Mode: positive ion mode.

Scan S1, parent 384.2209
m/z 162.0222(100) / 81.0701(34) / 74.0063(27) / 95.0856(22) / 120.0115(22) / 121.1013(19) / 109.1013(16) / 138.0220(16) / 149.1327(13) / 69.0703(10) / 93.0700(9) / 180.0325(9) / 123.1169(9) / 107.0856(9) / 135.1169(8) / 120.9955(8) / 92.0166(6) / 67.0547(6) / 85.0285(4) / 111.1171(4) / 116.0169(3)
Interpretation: Ion C20H34NO4S+, likely [M+H]+ of C20H33NO4S; structure open. It comes off at 4.8 min.

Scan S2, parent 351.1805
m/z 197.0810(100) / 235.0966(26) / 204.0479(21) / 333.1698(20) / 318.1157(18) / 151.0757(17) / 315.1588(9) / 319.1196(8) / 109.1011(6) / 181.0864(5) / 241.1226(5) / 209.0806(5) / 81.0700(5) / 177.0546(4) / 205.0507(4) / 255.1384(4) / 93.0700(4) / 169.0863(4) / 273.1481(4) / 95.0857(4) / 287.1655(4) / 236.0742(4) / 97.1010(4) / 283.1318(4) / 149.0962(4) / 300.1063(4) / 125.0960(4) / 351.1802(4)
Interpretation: Ion formula probably C19H27O6+. It comes off at 4.8 min.

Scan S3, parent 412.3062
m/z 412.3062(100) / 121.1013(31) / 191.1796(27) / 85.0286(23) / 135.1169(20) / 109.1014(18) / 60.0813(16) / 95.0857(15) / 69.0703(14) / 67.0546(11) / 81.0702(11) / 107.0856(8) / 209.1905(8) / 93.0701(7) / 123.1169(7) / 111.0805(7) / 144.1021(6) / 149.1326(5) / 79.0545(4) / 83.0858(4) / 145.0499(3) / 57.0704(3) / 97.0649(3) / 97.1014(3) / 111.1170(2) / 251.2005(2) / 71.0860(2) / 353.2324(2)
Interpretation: CAR 16:2;O, C23H41NO5, [M+H]+; acylcarnitine by its class-specific fragments. Only the carbons, unsaturation and extra oxygens of the chain are known. It comes off at 4.9 min.

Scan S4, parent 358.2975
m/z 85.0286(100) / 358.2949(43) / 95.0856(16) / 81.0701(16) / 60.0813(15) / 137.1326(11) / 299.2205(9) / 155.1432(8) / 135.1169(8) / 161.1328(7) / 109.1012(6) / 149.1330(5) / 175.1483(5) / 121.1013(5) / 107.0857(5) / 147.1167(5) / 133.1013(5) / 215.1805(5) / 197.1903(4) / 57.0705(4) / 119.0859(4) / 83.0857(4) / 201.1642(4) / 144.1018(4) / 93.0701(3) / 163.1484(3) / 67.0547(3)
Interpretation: Fragments are those of a acylcarnitine. Mass fits CAR 13:0, C20H39NO4, as [M+H]+. Branching and the place of the chain on the backbone are not determined. It comes off at 4.9 min.

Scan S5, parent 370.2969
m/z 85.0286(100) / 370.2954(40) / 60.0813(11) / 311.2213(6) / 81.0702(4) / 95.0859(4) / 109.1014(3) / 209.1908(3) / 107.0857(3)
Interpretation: [M+H]+ of CAR 14:1, C21H39NO4 (rule-based lipid annotation). It comes off at 4.9 min.

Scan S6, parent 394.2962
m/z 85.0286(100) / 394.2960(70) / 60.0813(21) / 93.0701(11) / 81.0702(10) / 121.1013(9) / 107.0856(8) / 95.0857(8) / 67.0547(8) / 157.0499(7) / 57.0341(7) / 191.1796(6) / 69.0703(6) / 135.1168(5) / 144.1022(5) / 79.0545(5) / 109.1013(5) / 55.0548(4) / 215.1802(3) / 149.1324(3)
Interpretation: Ion formula C23H40NO4+; adduct and structure open. Class: Fatty Acyls. It comes off at 4.9 min.

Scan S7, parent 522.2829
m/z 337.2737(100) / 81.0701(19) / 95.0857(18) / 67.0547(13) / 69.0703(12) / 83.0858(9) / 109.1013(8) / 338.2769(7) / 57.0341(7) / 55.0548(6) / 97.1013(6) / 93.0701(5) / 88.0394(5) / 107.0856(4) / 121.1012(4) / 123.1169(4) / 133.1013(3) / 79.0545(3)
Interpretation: Ion formula C24H45NO9P+; adduct and structure open. Class: Glycerophospholipids. It comes off at 4.9 min.

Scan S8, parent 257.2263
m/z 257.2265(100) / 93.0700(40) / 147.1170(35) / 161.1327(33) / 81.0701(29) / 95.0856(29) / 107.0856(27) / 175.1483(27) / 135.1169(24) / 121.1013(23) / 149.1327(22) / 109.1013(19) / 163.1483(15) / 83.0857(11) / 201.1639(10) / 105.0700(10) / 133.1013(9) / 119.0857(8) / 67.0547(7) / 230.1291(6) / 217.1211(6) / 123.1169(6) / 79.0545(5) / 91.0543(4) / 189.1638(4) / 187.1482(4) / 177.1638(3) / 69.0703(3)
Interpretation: Ion formula C19H29+; adduct and structure open. Class: Steroids and steroid derivatives. It comes off at 5.0 min.
Chance of each structure: Androstane-3,17-diol, CC12CCC3C(CCC4CC(O)CCC43C)C1CCC2O as [M+H-2H2O]+: 8%; CC12CCCC1C1CC=C3CC(O)CCC3(C)C1CC2 as [M+H-H2O]+: 8%; CC12CCCC=C1CCC1C2CCC2(C)C(O)CCC12 as [M+H-H2O]+: 8%; other: 76%

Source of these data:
Sample origin: Homo sapiens
Mass spectrometer: Q Exactive
Clinical group: healthy
Material: urine
Extract: methanol
Method: C18 positive ESI, Q Exactive
Data set: Amerindians UrbanizationGradient
